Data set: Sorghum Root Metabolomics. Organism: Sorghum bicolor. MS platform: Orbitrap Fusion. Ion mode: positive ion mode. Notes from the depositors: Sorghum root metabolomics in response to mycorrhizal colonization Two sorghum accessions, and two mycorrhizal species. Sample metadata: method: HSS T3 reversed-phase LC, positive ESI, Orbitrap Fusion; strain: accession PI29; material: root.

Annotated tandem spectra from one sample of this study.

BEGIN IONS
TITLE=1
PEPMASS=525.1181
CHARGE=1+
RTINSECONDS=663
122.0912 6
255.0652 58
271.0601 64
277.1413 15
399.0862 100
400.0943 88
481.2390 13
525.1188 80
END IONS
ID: Not annotated.

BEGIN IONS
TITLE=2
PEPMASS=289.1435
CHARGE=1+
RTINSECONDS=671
121.0282 10 C7H5O2+
135.0435 7 C8H7O2+
145.0283 10 C9H5O2+
153.0181 100 C7H5O4+
163.0389 76 C9H7O3+
171.0291 7
201.1275 38 C14H17O+ loss of C3H4O3
211.1122 8
214.0991 9
219.1381 18 C14H19O2+ loss of C3H2O2
229.1227 35
261.1488 7
271.1341 6
289.1440 19 C17H21O4+ (precursor)
END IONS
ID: Ion formula C17H21O4+; adduct and structure open.

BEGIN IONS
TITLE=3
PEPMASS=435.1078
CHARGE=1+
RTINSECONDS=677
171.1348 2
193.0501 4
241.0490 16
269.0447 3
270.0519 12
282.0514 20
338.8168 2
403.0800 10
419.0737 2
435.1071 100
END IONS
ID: Unknown.

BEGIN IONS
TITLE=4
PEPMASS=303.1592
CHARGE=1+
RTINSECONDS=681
137.0227 1
153.0177 7 C7H5O4+
157.1007 7 C12H13+
171.0267 1
177.0541 4 C10H9O3+
185.0955 3
211.1479 4 C16H19+ loss of C2H4O4
225.1271 13 C16H17O+ loss of C2H6O3
257.1534 11 C17H21O2+ loss of CH2O2
257.2259 1
270.1249 14 C17H18O3+•
285.1484 100 C18H21O3+ loss of H2O
290.8341 1
303.1588 6 C18H23O4+ (precursor)
END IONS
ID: Ion formula C18H23O4+; adduct and structure open.

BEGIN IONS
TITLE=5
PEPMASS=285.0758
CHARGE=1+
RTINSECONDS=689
124.0914 1
144.9612 1
242.0571 16 C14H10O4+•
270.0212 1
270.0522 21 C15H10O5+•
270.0852 1
285.0755 100 C16H13O5+ (precursor)
END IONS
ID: Ion formula C16H13O5+; adduct and structure open.

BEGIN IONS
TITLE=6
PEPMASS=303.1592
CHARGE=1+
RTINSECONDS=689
153.0177 10 C7H5O4+
157.1008 6 C12H13+
165.0356 2
177.0538 7 C10H9O3+
185.0968 4
201.1635 3
211.1470 2
225.1273 11 C16H17O+ loss of C2H6O3
229.2180 2
257.1530 8 C17H21O2+ loss of CH2O2
270.1251 14 C17H18O3+•
285.1483 100 C18H21O3+ loss of H2O
303.1583 7 C18H23O4+ (precursor)
END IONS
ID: Ion formula C18H23O4+; adduct and structure open.

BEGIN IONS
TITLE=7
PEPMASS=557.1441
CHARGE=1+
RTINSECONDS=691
137.0228 73 C7H5O3+
255.0332 3
255.0647 100 C15H11O4+
255.0870 2
255.0960 3
281.0798 3
285.0754 7 C16H13O5+
295.0961 71 C18H15O4+
377.0634 2
401.1033 4
421.0916 32 C23H17O8+
431.1122 11 C25H19O7+
539.1326 25 C31H23O9+ loss of H2O
557.1427 18 C31H25O10+ (precursor)
END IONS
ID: Likely formula C31H24O10 ([M+H]+, ion C31H25O10+).

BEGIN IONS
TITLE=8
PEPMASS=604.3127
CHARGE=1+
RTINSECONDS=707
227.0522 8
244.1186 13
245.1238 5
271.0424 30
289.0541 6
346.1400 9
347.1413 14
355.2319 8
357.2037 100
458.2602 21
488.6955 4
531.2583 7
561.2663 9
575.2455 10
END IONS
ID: No annotation.

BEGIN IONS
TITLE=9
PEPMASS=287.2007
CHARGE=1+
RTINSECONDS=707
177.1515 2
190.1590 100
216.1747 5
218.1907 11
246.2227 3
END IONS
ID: No confident match or formula.

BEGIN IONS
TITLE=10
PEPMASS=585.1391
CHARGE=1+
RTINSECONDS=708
137.0228 3
177.0539 3
283.0596 3
285.0755 8 C16H13O5+
311.0547 2
351.0497 4
390.0717 3
415.0810 27 C24H15O7+
416.0888 11 C24H16O7+•
431.1120 39 C25H19O7+
449.1222 4 C25H21O8+
535.1017 6 C31H19O9+ loss of CH6O2
552.1036 6
567.1278 100 C32H23O10+ loss of H2O
END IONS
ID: Likely formula C32H24O11 ([M+H]+, ion C32H25O11+).

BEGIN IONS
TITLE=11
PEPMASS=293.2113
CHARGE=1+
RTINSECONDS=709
81.0332 10 C5H5O+
81.0700 4 C6H9+
93.0695 4
95.0488 13 C6H7O+
95.0852 6 C7H11+
107.0484 3
109.1007 4 C8H13+
133.1013 3
137.0232 9 C7H5O3+
145.1011 3
151.1117 100 C10H15O+
165.1281 3
177.1284 5
293.2123 18 C18H29O3+ (precursor)
END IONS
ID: Ion formula C18H29O3+; adduct and structure open.
Chance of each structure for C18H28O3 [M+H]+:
- CCCCCc1ccc(C=CCCCCCCC(=O)O)o1 (in silico), p=0.12
- something else, p=0.88

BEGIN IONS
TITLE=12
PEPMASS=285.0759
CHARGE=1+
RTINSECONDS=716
95.0853 1
182.0995 1
185.1324 1
242.0573 16 C14H10O4+•
267.0645 1 C16H11O4+ loss of H2O
270.0216 1
270.0522 20 C15H10O5+•
270.0851 1
285.0756 100 C16H13O5+ (precursor)
END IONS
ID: Ion formula C16H13O5+; adduct and structure open.

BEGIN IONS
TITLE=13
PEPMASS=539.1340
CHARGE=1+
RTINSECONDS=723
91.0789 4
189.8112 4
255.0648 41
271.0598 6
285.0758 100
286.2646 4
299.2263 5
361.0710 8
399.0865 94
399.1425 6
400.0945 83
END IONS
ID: No annotation.

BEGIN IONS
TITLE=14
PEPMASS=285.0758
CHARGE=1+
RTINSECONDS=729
186.9128 1
208.9035 1
242.0570 14 C14H10O4+•
267.0667 1
270.0522 21 C15H10O5+•
285.0757 100 C16H13O5+ (precursor)
END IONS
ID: Ion formula C16H13O5+; adduct and structure open.

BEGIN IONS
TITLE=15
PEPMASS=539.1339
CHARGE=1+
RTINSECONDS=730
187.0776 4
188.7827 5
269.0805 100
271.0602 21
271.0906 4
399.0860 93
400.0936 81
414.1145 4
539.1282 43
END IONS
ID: Not annotated.

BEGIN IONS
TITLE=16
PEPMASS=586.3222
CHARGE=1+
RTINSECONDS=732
85.0280 37 C4H5O2+
87.0072 10 C3H3O3+
97.0282 8 C5H5O2+
105.0178 28 C3H5O4+
109.0279 21 C6H5O2+
127.0386 55 C6H7O3+
145.0491 18 C6H9O4+
149.1319 13 C11H17+
159.0286 17 C6H7O5+
175.1474 11 C13H19+
231.0497 20 C9H11O7+
257.2263 100 C19H29+
275.2376 17
321.2420 13 C20H33O3+
END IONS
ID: Likely formula C29H44O11 ([M+NH4]+, ion C29H48NO11+).

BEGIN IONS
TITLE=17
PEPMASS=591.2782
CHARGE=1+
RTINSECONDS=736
147.9580 5
181.0490 14 C9H9O4+
216.8763 6
227.0525 15 C8H12NaO6+
271.0422 57 C9H12NaO8+
289.0542 7 C11H13O9+
502.0577 7
505.2737 11
547.2882 42
591.2775 100 C29H44NaO11+ (precursor)
END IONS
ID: Likely formula C29H44O11 ([M+Na]+, ion C29H44NaO11+).

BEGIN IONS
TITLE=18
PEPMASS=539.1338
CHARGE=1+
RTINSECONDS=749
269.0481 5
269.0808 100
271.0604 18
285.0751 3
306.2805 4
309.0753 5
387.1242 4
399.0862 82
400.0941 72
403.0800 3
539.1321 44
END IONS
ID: Unknown.

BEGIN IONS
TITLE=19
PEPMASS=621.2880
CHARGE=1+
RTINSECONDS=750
92.9870 4
227.0527 6 C8H12NaO6+
310.0098 5
316.3376 5
402.3318 5
535.2888 18 C29H43O9+ loss of CH3NaO3
577.2982 100 C29H46NaO10+ loss of CO2
621.2886 100 C30H46NaO12+ (precursor)
END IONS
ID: Likely formula C30H46O12 ([M+Na]+, ion C30H46NaO12+).

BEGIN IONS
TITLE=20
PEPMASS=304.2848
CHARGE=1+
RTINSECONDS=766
85.1006 22 C6H13+
86.0595 14 C4H8NO+
88.0752 7 C4H10NO+
104.0702 7 C4H10NO2+
118.0857 42 C5H12NO2+
122.0806 100 C4H12NO3+
233.2718 3
256.2634 51 C16H34NO+ loss of CH4O2
304.2851 13 C17H38NO3+ (precursor)
END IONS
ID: Ion formula C17H38NO3+; adduct and structure open.

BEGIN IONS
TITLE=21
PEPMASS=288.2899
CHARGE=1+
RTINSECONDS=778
88.0752 13 C4H10NO+
106.0861 7 C4H12NO2+
211.9156 7
226.2526 100 C15H32N+ loss of C2H6O2
270.2789 14 C17H36NO+ loss of H2O
288.2896 66 C17H38NO2+ (precursor)
END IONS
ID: Ion formula C17H38NO2+; adduct and structure open.
Chance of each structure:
- Methyl hexadecanoate, CCCCCCCCCCCCCCCC(=O)OC as [M+NH4]+, p=0.30
- 3-(tetradecylamino)propane-1,2-diol, CCCCCCCCCCCCCCNCC(O)CO as [M+H]+, p=0.05
- FA 17:0, CCCCCCCCCCCCCCCCC(=O)O as [M+NH4]+, p=0.04
- something else, p=0.61

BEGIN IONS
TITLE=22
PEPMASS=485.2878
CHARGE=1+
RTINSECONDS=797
81.0694 2
95.0849 3
98.1286 2
98.9838 4
155.0098 12 C3H8O5P+
173.0201 3 C3H10O6P+
203.8161 2
221.2232 2
239.2367 3 C16H31O+
257.2458 2 C16H33O2+
313.2313 3
313.2737 100 C19H37O3+
END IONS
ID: Tentative: LPG 16:0 (C22H45O9P, [M+H]+).

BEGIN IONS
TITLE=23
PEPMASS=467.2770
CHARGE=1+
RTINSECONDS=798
85.1009 10 C6H13+
95.0852 15 C7H11+
98.9841 11 H4O4P+
109.1010 10 C8H13+
136.9994 13 C3H6O4P+
155.0101 85 C3H8O5P+
295.2828 6
313.2737 100 C19H37O3+
313.3157 6
334.3881 5
END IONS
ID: Ion formula C22H44O8P+; adduct and structure open.

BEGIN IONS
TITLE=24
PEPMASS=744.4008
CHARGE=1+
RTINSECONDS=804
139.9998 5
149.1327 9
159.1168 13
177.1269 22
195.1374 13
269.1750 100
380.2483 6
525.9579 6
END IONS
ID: No annotation.

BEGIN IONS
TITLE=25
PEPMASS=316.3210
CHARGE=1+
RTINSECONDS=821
85.1011 8 C6H13+
88.0754 34
92.0473 5
106.0859 60
218.1905 9
298.3105 6
316.3210 100 C19H42NO2+ (precursor)
END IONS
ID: Ion formula C19H42NO2+; adduct and structure open.

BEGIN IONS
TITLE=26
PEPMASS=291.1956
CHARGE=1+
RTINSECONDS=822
91.0537 7 C7H7+
105.0692 7 C8H9+
109.0279 12 C6H5O2+
123.0438 13 C7H7O2+
133.1013 14 C10H13+
179.1064 100 C11H15O2+
214.9621 5
END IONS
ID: Ion formula C18H27O3+; adduct and structure open.

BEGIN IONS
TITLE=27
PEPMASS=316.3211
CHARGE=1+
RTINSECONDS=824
85.1007 5 C6H13+
88.0751 33
106.0856 63
111.8977 3
177.0994 3
218.1895 4
261.7467 3
298.3100 5 C19H40NO+ loss of H2O
316.3208 100 C19H42NO2+ (precursor)
END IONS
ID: Ion formula C19H42NO2+; adduct and structure open.

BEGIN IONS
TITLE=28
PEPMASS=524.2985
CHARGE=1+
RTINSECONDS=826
88.0386 15 C3H6NO2+
95.0848 5
98.0517 5
98.9837 5 H4O4P+
99.8545 4
106.0491 7 C3H8NO3+
121.1008 5 C9H13+
155.0100 17 C3H8O5P+
173.0203 6 C3H10O6P+
218.9464 5
265.2522 7 C18H33O+
328.8546 6
339.2890 100 C21H39O3+
352.2864 15
END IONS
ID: [M+H]+ of C24H46NO9P. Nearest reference: LPS 18:1; the fit is partial.

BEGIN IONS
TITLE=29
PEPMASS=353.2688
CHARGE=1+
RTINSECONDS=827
81.0695 100 C6H9+
93.0694 55 C7H9+
95.0851 100 C7H11+
107.0850 64 C8H11+
109.1007 73 C8H13+
121.1007 70 C9H13+
123.1164 36 C9H15+
131.0851 36 C10H11+
135.1163 70 C10H15+
145.1008 35 C11H13+
149.1322 52 C11H17+
159.1165 34 C12H15+
173.1321 41 C13H17+
261.2211 59 C18H29O+ loss of C3H8O3
END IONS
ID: Lipid MG 18:3 (C21H36O4, [M+H]+); chains and positions are not fixed.

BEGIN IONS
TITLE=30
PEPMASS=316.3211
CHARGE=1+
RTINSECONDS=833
88.0753 9 C4H10NO+
106.0859 12 C4H12NO2+
146.8491 4
149.8408 5
218.1907 12
298.3104 20 C19H40NO+ loss of H2O
316.3210 100 C19H42NO2+ (precursor)
END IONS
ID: Ion formula C19H42NO2+; adduct and structure open.
Chance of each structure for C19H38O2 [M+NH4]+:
- FA 19:0, CCCCCCCCCCCCCCCCCCC(=O)O, p=0.30
- Methyl stearate, CCCCCCCCCCCCCCCCCC(=O)OC, p=0.09
- something else, p=0.61
